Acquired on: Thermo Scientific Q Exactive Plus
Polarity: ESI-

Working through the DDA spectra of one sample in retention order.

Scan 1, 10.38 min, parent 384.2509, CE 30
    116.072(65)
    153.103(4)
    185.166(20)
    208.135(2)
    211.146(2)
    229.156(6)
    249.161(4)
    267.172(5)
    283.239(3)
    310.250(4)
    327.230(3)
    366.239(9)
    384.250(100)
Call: C19H34N3O5-; most likely C19H35N3O5 as [M-H]-. No structure assigned. (p = 0.99).
Assigned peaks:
- m/z 116.072 C5H10NO2-
- m/z 153.103 C8H13N2O-
- m/z 185.166 C10H21N2O-
- m/z 229.156 C11H21N2O3-
- m/z 249.161 C14H21N2O2-
- m/z 267.172 C14H23N2O3-
- m/z 283.239 C16H31N2O2-
- m/z 310.250 C17H32N3O2- loss of C2H2O3
- m/z 366.239 C19H32N3O4- loss of H2O
- m/z 384.250 C19H34N3O5- (precursor)

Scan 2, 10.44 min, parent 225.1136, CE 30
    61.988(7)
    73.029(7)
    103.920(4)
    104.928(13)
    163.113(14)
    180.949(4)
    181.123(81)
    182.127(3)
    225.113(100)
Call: C12H17O4-; most likely C12H18O4 as [M-H]-. No structure assigned. (p = 1.00).
Chance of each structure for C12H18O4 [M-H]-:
- 15% 2,9-dimethyldec-5-ynedioic acid, CC(CCC#CCCC(C)C(=O)O)C(=O)O
- 85% none of these
Assigned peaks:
- m/z 73.029 C3H5O2-
- m/z 163.113 C11H15O- loss of CH2O3
- m/z 181.123 C11H17O2- loss of CO2
- m/z 225.113 C12H17O4- (precursor)

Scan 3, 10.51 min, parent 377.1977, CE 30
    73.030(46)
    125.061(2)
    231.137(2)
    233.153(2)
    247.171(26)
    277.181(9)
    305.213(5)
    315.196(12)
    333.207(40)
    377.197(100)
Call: C21H29O6-; most likely C21H30O6 as [M-H]-. No structure assigned. (p = 0.98).
Assigned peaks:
- m/z 73.030 C3H5O2-
- m/z 125.061 C7H9O2-
- m/z 247.171 C16H23O2-
- m/z 277.181 C17H25O3-
- m/z 305.213 C19H29O3- loss of C2O3
- m/z 315.196 C20H27O3- loss of CH2O3
- m/z 333.207 C20H29O4- loss of CO2
- m/z 377.197 C21H29O6- (precursor)

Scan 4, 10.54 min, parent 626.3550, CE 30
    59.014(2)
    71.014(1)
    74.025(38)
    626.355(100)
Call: C32H52NO11-; most likely C32H53NO11 as [M-H]-. No structure assigned. (p = 0.98).
Assigned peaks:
- m/z 59.014 C2H3O2-
- m/z 74.025 C2H4NO2-
- m/z 626.355 C32H52NO11- (precursor)

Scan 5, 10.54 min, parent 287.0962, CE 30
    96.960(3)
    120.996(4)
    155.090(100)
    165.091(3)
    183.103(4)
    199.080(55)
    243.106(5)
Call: Ion C13H19O5S-; neutral C13H20O5S, RDBE 4; structure open.
Assigned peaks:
- m/z 120.996 C3H5O3S-
- m/z 155.090 C9H15S-
- m/z 199.080 C10H15O2S- loss of C3H4O3
- m/z 243.106 C12H19O3S- loss of CO2

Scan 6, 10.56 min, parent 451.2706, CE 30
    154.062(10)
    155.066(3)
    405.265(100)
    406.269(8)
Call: Composition C25H39O7-; not identified further. (p = 0.98).
Assigned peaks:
- m/z 405.265 C24H37O5- loss of CH2O2

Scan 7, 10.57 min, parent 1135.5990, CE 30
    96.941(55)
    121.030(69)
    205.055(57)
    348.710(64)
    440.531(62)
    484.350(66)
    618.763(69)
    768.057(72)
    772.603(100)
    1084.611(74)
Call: No confident match or formula.

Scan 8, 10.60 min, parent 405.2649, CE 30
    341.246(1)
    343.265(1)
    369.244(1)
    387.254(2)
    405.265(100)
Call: Composition C24H37O5-; not identified further. (p = 1.00).
Assigned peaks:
- m/z 343.265 C23H35O2- loss of CH2O3
- m/z 369.244 C24H33O3- loss of 2 H2O
- m/z 387.254 C24H35O4- loss of H2O
- m/z 405.265 C24H37O5- (precursor)
